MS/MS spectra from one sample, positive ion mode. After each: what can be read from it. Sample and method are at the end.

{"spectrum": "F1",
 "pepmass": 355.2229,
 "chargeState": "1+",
 "peaks": [[70.065,925,"C4H8N+"],[82.065,7026,"C5H8N+"],[84.081,10000,"C5H10N+"],[86.097,1234,"C5H12N+"],[89.060,833],[98.060,979,"C5H8NO+"],[130.086,2725,"C6H12NO2+"],[208.134,1153,"C12H18NO2+"],[210.149,652,"C12H20NO2+"],[214.053,1125],[274.180,720,"C17H24NO2+ loss of CH7NO3"],[291.207,2725,"C17H27N2O2+ loss of CH2O2 + H2O"],[309.216,3364,"C17H29N2O3+ loss of CH2O2"],[355.223,7715,"C18H31N2O5+ (precursor)"]]}
-> Ion formula probably C18H31N2O5+. (p = 0.78). Eluted at 141 s.

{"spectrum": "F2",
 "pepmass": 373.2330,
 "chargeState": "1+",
 "peaks": [[72.081,2256,"C4H10N+"],[82.065,1996,"C5H8N+"],[84.081,7642,"C5H10N+"],[86.097,10000,"C5H12N+"],[130.086,1815,"C6H12NO2+"],[132.102,1464,"C6H14NO2+"],[140.068,1951],[143.118,1151,"C7H15N2O+"],[187.108,1230,"C8H15N2O3+"],[215.140,1384,"C10H19N2O3+"],[243.134,2151,"C11H19N2O4+"],[309.218,1440,"C17H29N2O3+ loss of CH2O2 + H2O"],[355.224,3696,"C18H31N2O5+ loss of H2O"],[373.228,1504]]}
-> Ion formula probably C18H33N2O6+. (p = 0.68). Eluted at 143 s.

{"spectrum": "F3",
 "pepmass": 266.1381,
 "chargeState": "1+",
 "peaks": [[72.081,458,"C4H10N+"],[73.029,243],[87.044,624,"C4H7O2+"],[100.076,10000,"C5H10NO+"],[101.079,523],[107.049,2761,"C7H7O+"],[108.053,221],[118.086,3950,"C5H12NO2+"],[119.090,204],[124.076,228],[139.050,254],[146.063,496],[266.138,1383,"C14H20NO4+ (precursor)"]]}
-> The ion is C14H20NO4+. (p = 1.00). Eluted at 143 s.

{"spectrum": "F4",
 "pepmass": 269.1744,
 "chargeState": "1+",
 "peaks": [[81.070,4043,"C6H9+"],[93.070,2644,"C7H9+"],[95.086,3528,"C7H11+"],[107.086,3403,"C8H11+"],[123.081,2605,"C8H11O+"],[135.080,10000,"C9H11O+"],[151.112,3308,"C10H15O+"],[173.133,4038,"C13H17+ loss of C2H8O4"],[179.107,9541,"C11H15O2+ loss of C4H10O2"],[187.148,4153,"C14H19+ loss of CH6O4"],[191.143,4607,"C13H19O+ loss of C2H6O3"],[215.143,5449,"C15H19O+ loss of 3 H2O"],[233.154,9414,"C15H21O2+ loss of 2 H2O"],[251.164,4438,"C15H23O3+ loss of H2O"]]}
-> C15H25O4+; most likely C15H24O4 as [M+H]+. No structure assigned. (p = 0.87). Eluted at 147 s.
Structure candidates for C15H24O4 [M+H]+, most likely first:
  Deoxydihydro-artemisinin, CC1CCC2C(C)C(O)OC3OC4(C)CCC1C32O4: 10%
  CC1CCC2C(C)COC3OC4(C)CCC1C32OO4: 3%
  not listed: 87%

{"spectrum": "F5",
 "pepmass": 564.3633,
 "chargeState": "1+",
 "peaks": [[70.066,2722],[72.081,4011],[84.044,977],[84.081,1512],[86.097,5981],[87.044,1215,"C4H7O2+"],[89.060,10000,"C4H9O2+"],[110.071,482],[120.081,2402],[133.086,6265,"C6H13O3+"],[136.076,540],[149.060,1161,"C9H9O2+"],[177.113,1605,"C8H17O4+"],[185.165,395]]}
-> The ion is C24H54NO13+. (p = 1.00). Eluted at 147 s.

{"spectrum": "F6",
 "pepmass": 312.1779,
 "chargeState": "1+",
 "peaks": [[70.066,171,"C4H8N+"],[73.029,109,"C3H5O2+"],[84.081,215,"C5H10N+"],[86.096,103,"C5H12N+"],[89.060,139,"C4H9O2+"],[116.070,125,"C5H10NO2+"],[120.081,143,"C8H10N+"],[136.076,165,"C8H10NO+"],[149.060,638,"C9H9O2+"],[168.102,247,"C9H14NO2+"],[293.173,223],[294.167,408,"C14H25NNaO4+ loss of H2O"],[295.152,143,"C14H24NaO5+ loss of NH3"],[312.178,10000,"C14H27NNaO5+ (precursor)"]]}
-> C14H27NNaO5+; most likely C14H27NO5 as [M+Na]+. No structure assigned. This ion alone may not settle the call. (p = 0.91). Eluted at 149 s.

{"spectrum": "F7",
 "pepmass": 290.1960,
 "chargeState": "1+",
 "peaks": [[62.061,3958,"C2H8NO+"],[81.070,926,"C6H9+"],[95.085,635,"C7H11+"],[109.065,634,"C7H9O+"],[119.086,542,"C9H11+"],[147.117,1174,"C11H15+"],[175.112,812,"C12H15O+"],[236.165,2761,"C14H22NO2+ loss of 3 H2O"],[237.168,548],[254.175,10000,"C14H24NO3+ loss of 2 H2O"],[255.179,1559],[272.186,5337,"C14H26NO4+ loss of H2O"],[273.188,1396],[290.192,753]]}
-> C14H28NO5+; most likely C14H27NO5 as [M+H]+. No structure assigned. (p = 0.97). Eluted at 149 s.

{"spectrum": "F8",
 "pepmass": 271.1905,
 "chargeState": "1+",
 "peaks": [[81.070,2126,"C6H9+"],[95.086,3318,"C7H11+"],[107.086,3206,"C8H11+"],[119.086,2952,"C9H11+"],[121.101,1422],[133.101,1791,"C10H13+"],[173.133,1543,"C13H17+ loss of C2H10O4"],[175.112,1335,"C12H15O+ loss of C3H12O3"],[175.148,2123,"C13H19+ loss of C2H8O4"],[217.159,2039,"C15H21O+ loss of 3 H2O"],[223.170,4585,"C14H23O2+ loss of CH4O2"],[235.169,10000,"C15H23O2+ loss of 2 H2O"],[236.173,1991],[253.180,1718,"C15H25O3+ loss of H2O"]]}
-> C15H27O4+; most likely C15H26O4 as [M+H]+. No structure assigned. (p = 0.90). Eluted at 152 s.
Structure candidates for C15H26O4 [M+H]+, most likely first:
  CC1CCC2C(C)(C)CC(C)(CO)C2(O)C1C(=O)O: 5%
  CC1(CO)C(O)CCC2(C)C1CCCC21OCCO1: 5%
  not listed: 90%

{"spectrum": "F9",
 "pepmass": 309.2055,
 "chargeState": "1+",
 "peaks": [[67.055,2761,"C5H7+"],[79.054,2998,"C6H7+"],[81.070,8535,"C6H9+"],[93.070,4282,"C7H9+"],[95.086,3174,"C7H11+"],[99.081,5449,"C6H11O+"],[107.049,2932,"C7H7O+"],[109.065,6685,"C7H9O+"],[123.080,6670,"C8H11O+"],[131.086,2529,"C10H11+"],[159.117,2507,"C12H15+"],[273.185,3877,"C18H25O2+ loss of 2 H2O"],[291.195,10000,"C18H27O3+ loss of H2O"],[309.206,4409,"C18H29O4+ (precursor)"]]}
-> The ion is C18H29O4+. (p = 1.00). Eluted at 152 s.

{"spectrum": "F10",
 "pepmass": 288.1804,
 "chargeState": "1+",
 "peaks": [[67.055,1510,"C5H7+"],[81.070,1624,"C6H9+"],[84.081,1781,"C5H10N+"],[90.977,1741],[93.070,1251,"C7H9+"],[95.085,1219,"C7H11+"],[105.070,1318,"C8H9+"],[107.085,1362,"C8H11+"],[130.065,1926,"C9H8N+"],[191.107,1625,"C12H15O2+ loss of C2H11NO3"],[227.128,1781,"C12H19O4+ loss of C2H7NO"],[252.160,4321,"C14H22NO3+ loss of 2 H2O"],[270.170,10000,"C14H24NO4+ loss of H2O"],[271.173,2397]]}
-> C14H26NO5+; most likely C14H25NO5 as [M+H]+. No structure assigned. (p = 0.93). Eluted at 156 s.
Structure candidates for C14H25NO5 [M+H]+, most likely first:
  O=C(O)CCCCCCCC(=O)CCC(=O)NCCO: 31%
  not listed: 69%

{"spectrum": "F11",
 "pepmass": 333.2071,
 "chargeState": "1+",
 "peaks": [[107.049,1511,"C7H7O+"],[133.065,2059,"C9H9O+"],[137.096,1782,"C9H13O+"],[145.065,3516,"C10H9O+"],[149.060,4734,"C9H9O2+"],[187.075,1691,"C12H11O2+"],[241.196,2764,"C18H25+ loss of C2H4O4"],[251.181,2637,"C19H23+ loss of CH6O4"],[269.190,10000,"C19H25O+ loss of CH2O2 + H2O"],[270.193,2445],[287.200,7153,"C19H27O2+ loss of CH2O2"],[288.204,1937],[315.196,5659,"C20H27O3+ loss of H2O"],[333.209,1509,"C20H29O4+ (precursor)"]]}
-> The ion is C20H29O4+. (p = 1.00). Eluted at 161 s.

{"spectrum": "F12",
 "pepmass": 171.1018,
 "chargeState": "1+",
 "peaks": [[55.018,673,"C3H3O+"],[55.055,8203,"C4H7+"],[67.055,1340,"C5H7+"],[69.034,936,"C4H5O+"],[69.070,1423,"C5H9+"],[79.055,1656,"C6H7+ loss of C3H8O3"],[81.070,1527,"C6H9+ loss of C3H6O3"],[83.086,5723,"C6H11+ loss of C3H4O3"],[89.071,887],[97.101,10000,"C7H13+ loss of C2H2O3"],[98.105,903],[107.086,2169,"C8H11+ loss of CH2O2 + H2O"],[125.096,2981,"C8H13O+ loss of CH2O2"],[148.977,972]]}
-> The ion is C9H15O3+. (p = 1.00). Eluted at 164 s.

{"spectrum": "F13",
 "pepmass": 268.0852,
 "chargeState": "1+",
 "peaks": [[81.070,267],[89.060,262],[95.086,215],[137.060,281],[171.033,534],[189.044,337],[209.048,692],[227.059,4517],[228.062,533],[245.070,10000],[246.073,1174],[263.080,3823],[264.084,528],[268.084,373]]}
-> No confident match or formula. Eluted at 164 s.

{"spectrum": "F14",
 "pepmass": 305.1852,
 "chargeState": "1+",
 "peaks": [[67.055,431,"C5H7+"],[81.070,412,"C6H9+"],[95.086,994,"C7H11+"],[108.081,516,"C7H10N+"],[109.102,374],[124.076,833,"C7H10NO+"],[138.091,1451,"C8H12NO+"],[166.086,2659,"C9H12NO2+"],[168.102,447,"C9H14NO2+"],[180.102,10000,"C10H14NO2+"],[181.106,1202],[245.165,1565,"C15H21N2O+ loss of C2H4O2"],[287.138,375],[305.186,1241,"C17H25N2O3+ (precursor)"]]}
-> The ion is C17H25N2O3+. (p = 0.98). Eluted at 172 s.

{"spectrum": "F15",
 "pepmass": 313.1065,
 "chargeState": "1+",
 "peaks": [[107.049,927,"C7H7O+"],[207.081,313],[221.096,1786,"C16H13O+ loss of C2H4O4"],[222.100,309],[225.091,765,"C15H13O2+ loss of C3H4O3"],[249.091,2896,"C17H13O2+ loss of CH2O2 + H2O"],[250.095,534],[253.086,331],[267.102,5371,"C17H15O3+ loss of CH2O2"],[268.105,1119],[277.086,1315,"C18H13O3+ loss of 2 H2O"],[295.096,10000,"C18H15O4+ loss of H2O"],[296.099,2261],[313.106,508,"C18H17O5+ (precursor)"]]}
-> C18H17O5+; most likely C18H16O5 as [M+H]+. No structure assigned. (p = 0.88). Eluted at 172 s.

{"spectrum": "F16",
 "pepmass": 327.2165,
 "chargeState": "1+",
 "peaks": [[57.034,1942,"C3H5O+"],[59.050,10000,"C3H7O+"],[81.070,2986,"C6H9+"],[89.060,4932],[93.070,1853,"C7H9+"],[95.086,1975,"C7H11+"],[97.065,1748,"C6H9O+"],[109.065,1976,"C7H9O+"],[117.091,2800,"C6H13O2+"],[123.081,2900,"C8H11O+"],[133.086,2544],[273.185,2832,"C18H25O2+ loss of 3 H2O"],[291.195,7422,"C18H27O3+ loss of 2 H2O"],[327.214,2510,"C18H31O5+ (precursor)"]]}
-> The ion is C18H31O5+. (p = 0.98). Eluted at 173 s.

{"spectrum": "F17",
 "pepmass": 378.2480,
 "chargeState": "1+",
 "peaks": [[81.070,6514,"C6H9+"],[86.097,4556],[93.070,4624,"C7H9+"],[97.065,6294,"C6H9O+"],[109.101,5234,"C8H13+"],[115.076,6699,"C6H11O2+"],[123.081,5981,"C8H11O+"],[125.096,5264,"C8H13O+"],[137.096,5112,"C9H13O+"],[139.076,8330,"C8H11O2+"],[211.133,7461],[289.180,9614,"C18H25O3+ loss of H11NO4"],[307.189,10000,"C18H27O4+ loss of H9NO3"],[325.202,6948,"C18H29O5+ loss of 2 H2O + NH3"]]}
-> The ion is C18H36NO7+. (p = 0.98). Eluted at 174 s.

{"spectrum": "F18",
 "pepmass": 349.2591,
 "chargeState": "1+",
 "peaks": [[67.055,2505,"C5H7+"],[81.070,4324,"C6H9+"],[83.086,1935,"C6H11+"],[93.070,2754,"C7H9+"],[95.086,3118,"C7H11+"],[107.086,2563,"C8H11+"],[109.101,1973,"C8H13+"],[121.101,5293],[135.117,4697,"C10H15+"],[149.133,2532,"C11H17+"],[259.205,2283,"C18H27O+ loss of H10O5"],[277.216,10000,"C18H29O2+ loss of H8O4"],[278.220,2139],[295.227,4214,"C18H31O3+ loss of 3 H2O"]]}
-> C18H37O6+; most likely C18H36O6 as [M+H]+. No structure assigned. (p = 0.98). Eluted at 175 s.
Structure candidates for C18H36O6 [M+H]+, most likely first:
  9,10,12,13-Tetrahydroxyoctadecanoic acid, CCCCCC(O)C(O)CC(O)C(O)CCCCCCCC(=O)O: 19%
  O=C(O)CCCCCCCC(O)CCC(O)C(O)CCCCCO (in silico): 5%
  not listed: 76%

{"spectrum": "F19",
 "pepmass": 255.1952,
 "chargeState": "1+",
 "peaks": [[81.070,3237,"C6H9+"],[89.060,2062],[95.086,10000,"C7H11+"],[97.101,1643,"C7H13+"],[109.101,4680,"C8H13+"],[121.101,2563],[123.117,1737,"C9H15+"],[139.112,1652,"C9H15O+"],[157.122,2349,"C9H17O2+ loss of C6H10O"],[177.164,1731,"C13H21+ loss of C2H6O3"],[232.929,1942],[237.185,9521,"C15H25O2+ loss of H2O"],[238.190,1483],[239.149,1633]]}
-> The ion is C15H27O3+. (p = 0.96). Eluted at 176 s.

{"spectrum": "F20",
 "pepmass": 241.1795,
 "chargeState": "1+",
 "peaks": [[71.086,4502,"C5H11+"],[81.070,5166,"C6H9+"],[93.070,5195,"C7H9+"],[95.086,7437,"C7H11+"],[109.101,4580,"C8H13+"],[119.086,5210,"C9H11+"],[121.101,10000],[135.117,4834,"C10H15+"],[159.117,6924,"C12H15+ loss of C2H10O3"],[177.164,7974,"C13H21+ loss of CH2O2 + H2O"],[183.073,5474],[205.122,4561],[205.159,5801,"C14H21O+ loss of 2 H2O"],[223.169,4636,"C14H23O2+ loss of H2O"]]}
-> C14H25O3+; most likely C14H24O3 as [M+H]+. No structure assigned. (p = 0.71). Eluted at 177 s.

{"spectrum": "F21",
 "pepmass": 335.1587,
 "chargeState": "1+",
 "peaks": [[81.070,213],[98.984,337],[210.113,347],[214.123,201],[229.134,999,"C14H17N2O+"],[243.113,715,"C14H15N2O2+ loss of C3H8O3"],[257.129,10000,"C15H17N2O2+ loss of C2H6O3"],[258.132,1930],[259.144,516,"C15H19N2O2+ loss of C2H4O3"],[285.123,4534,"C16H17N2O3+ loss of CH6O2"],[286.127,811],[303.133,6055,"C16H19N2O4+ loss of CH4O"],[304.137,1088]]}
-> C17H23N2O5+; most likely C17H22N2O5 as [M+H]+. No structure assigned. (p = 0.99). Eluted at 181 s.

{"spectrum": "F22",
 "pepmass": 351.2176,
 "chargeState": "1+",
 "peaks": [[67.055,1388,"C5H7+"],[81.070,3994,"C6H9+"],[93.070,1743,"C7H9+"],[95.086,1819,"C7H11+"],[107.086,1858,"C8H11+"],[133.101,1509,"C10H13+"],[213.164,1697,"C16H21+"],[215.180,1209,"C16H23+"],[278.220,2810],[297.184,2332,"C20H25O2+ loss of 3 H2O"],[315.195,10000,"C20H27O3+ loss of 2 H2O"],[316.197,2306],[334.202,1285],[351.217,6465,"C20H31O5+ (precursor)"]]}
-> C20H31O5+; most likely C20H30O5 as [M+H]+. No structure assigned. (p = 0.90). Eluted at 183 s.

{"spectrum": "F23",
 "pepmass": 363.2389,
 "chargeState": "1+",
 "peaks": [[81.070,3979,"C6H9+"],[93.070,2725,"C7H9+"],[95.086,2910,"C7H11+"],[107.086,3538,"C8H11+"],[121.101,5796],[125.096,2930,"C8H13O+"],[135.117,4634,"C10H15+"],[148.076,2927],[166.086,3738],[195.138,3005,"C12H19O2+"],[263.201,3149,"C17H27O2+"],[273.185,6685,"C18H25O2+ loss of H10O5"],[291.195,10000,"C18H27O3+ loss of H8O4"],[309.205,5005,"C18H29O4+ loss of 3 H2O"]]}
-> C18H35O7+; most likely C18H34O7 as [M+H]+. No structure assigned. (p = 0.97). Eluted at 184 s.

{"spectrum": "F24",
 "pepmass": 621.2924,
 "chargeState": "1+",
 "peaks": [[140.071,5591,"C7H10NO2+"],[148.076,5474,"C9H10NO+"],[164.071,5874,"C9H10NO2+"],[166.087,8984,"C9H12NO2+"],[287.139,4170,"C16H19N2O3+"],[297.123,2922,"C17H17N2O3+"],[311.138,10000,"C18H19N2O3+"],[312.144,3511],[313.154,5571,"C18H21N2O3+"],[337.118,3699,"C19H17N2O4+"],[338.125,2695,"C16H20NO7+"],[339.134,4590,"C19H19N2O4+"],[436.224,4993,"C25H30N3O4+"],[452.219,4673,"C25H30N3O5+"]]}
-> C33H41N4O8+; most likely C33H40N4O8 as [M+H]+. No structure assigned. Likely class: Tetrapyrroles and derivatives. (p = 0.98). Eluted at 190 s.

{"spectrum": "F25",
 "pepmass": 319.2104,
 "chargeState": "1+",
 "peaks": [[67.055,4087,"C5H7+"],[81.070,9648,"C6H9+"],[95.086,9302,"C7H11+"],[109.101,6494,"C8H13+"],[121.101,4917],[135.117,4089,"C10H15+"],[139.076,5220,"C8H11O2+"],[149.096,3523,"C10H13O+"],[201.164,9385,"C15H21+"],[219.175,5742,"C15H23O+"],[229.159,3340,"C16H21O+ loss of H10O5"],[237.185,9048,"C15H25O2+ loss of CH6O4"],[247.170,10000,"C16H23O2+ loss of H8O4"],[265.180,6274,"C16H25O3+ loss of 3 H2O"]]}
-> C16H31O6+; most likely C16H30O6 as [M+H]+. No structure assigned. Likely class: Fatty Acyls. (p = 1.00). Eluted at 191 s.
Structure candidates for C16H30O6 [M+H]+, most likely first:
  7,8-dihydroxyhexadecanedioic acid, O=C(O)CCCCCCCC(O)C(O)CCCCCC(=O)O: 23%
  not listed: 77%

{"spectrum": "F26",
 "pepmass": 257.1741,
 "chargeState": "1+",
 "peaks": [[71.086,1417,"C5H11+"],[79.055,1484,"C6H7+"],[95.086,1377,"C7H11+"],[97.065,3105,"C6H9O+"],[99.081,1688,"C6H11O+"],[113.060,2103,"C6H9O2+"],[125.060,1636,"C7H9O2+"],[127.112,1393,"C8H15O+"],[175.148,1812,"C13H19+ loss of CH6O4"],[193.159,10000,"C13H21O+ loss of CH2O2 + H2O"],[194.162,1652],[221.154,7114,"C14H21O2+ loss of 2 H2O"],[222.157,1364],[239.165,2769,"C14H23O3+ loss of H2O"]]}
-> The ion is C14H25O4+. (p = 1.00). Eluted at 191 s.

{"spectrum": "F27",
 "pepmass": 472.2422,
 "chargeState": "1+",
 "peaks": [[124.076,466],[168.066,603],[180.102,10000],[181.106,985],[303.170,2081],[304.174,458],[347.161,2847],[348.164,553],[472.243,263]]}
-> Not annotated. Eluted at 194 s.

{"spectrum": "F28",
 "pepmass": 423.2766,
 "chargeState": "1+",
 "peaks": [[95.086,3469,"C7H11+"],[109.101,2551,"C8H13+"],[145.102,2257,"C11H13+"],[159.117,2397,"C12H15+"],[211.148,2454,"C16H19+"],[305.226,4038,"C23H29+"],[323.236,6265,"C23H31O+"],[341.248,3806,"C23H33O2+ loss of CH6O4"],[351.233,10000,"C24H31O2+ loss of H8O4"],[352.236,2341],[353.250,2426],[369.243,9458,"C24H33O3+ loss of 3 H2O"],[371.258,2441],[387.254,4038,"C24H35O4+ loss of 2 H2O"]]}
-> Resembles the [M+H]+ spectrum of 3a-7,12-diketo-cholanic-acid (CC(CCC(=O)O)C1CCC2C3C(=O)CC4CC(O)CCC4(C)C3CC(=O)C12C, m/z 405.2636); the precursor differs by +H2O. Ion formula C24H39O6+. Treat the relationship as a lead only. Eluted at 195 s.

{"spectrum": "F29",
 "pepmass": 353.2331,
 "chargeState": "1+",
 "peaks": [[69.070,322,"C5H9+"],[81.070,985,"C6H9+"],[83.086,286,"C6H11+"],[93.070,296,"C7H9+"],[95.086,916,"C7H11+"],[99.044,524,"C5H7O2+"],[107.086,717,"C8H11+"],[109.101,667,"C8H13+"],[121.101,604],[135.117,284,"C10H15+"],[180.048,279],[196.098,327],[291.195,652,"C18H27O3+ loss of C2H6O2"],[353.230,10000,"C20H33O5+ (precursor)"]]}
-> The ion is best explained as C20H33O5+. Eluted at 196 s.

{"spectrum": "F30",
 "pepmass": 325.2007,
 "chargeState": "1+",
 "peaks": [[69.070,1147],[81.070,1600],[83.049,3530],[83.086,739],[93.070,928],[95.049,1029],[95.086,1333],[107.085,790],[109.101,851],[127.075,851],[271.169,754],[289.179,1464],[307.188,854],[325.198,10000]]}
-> Unknown. Eluted at 196 s.

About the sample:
Organism: Mus musculus
Acquired on: Q Exactive
Study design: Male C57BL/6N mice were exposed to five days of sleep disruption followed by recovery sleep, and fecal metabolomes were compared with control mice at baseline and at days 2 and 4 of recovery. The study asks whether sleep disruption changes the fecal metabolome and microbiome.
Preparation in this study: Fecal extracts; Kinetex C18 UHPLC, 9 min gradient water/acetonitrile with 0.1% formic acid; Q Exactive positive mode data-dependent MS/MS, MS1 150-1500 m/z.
Material: feces
Strain: C57BL/6N
Method: C18 UHPLC, Q Exactive, positive mode
Project: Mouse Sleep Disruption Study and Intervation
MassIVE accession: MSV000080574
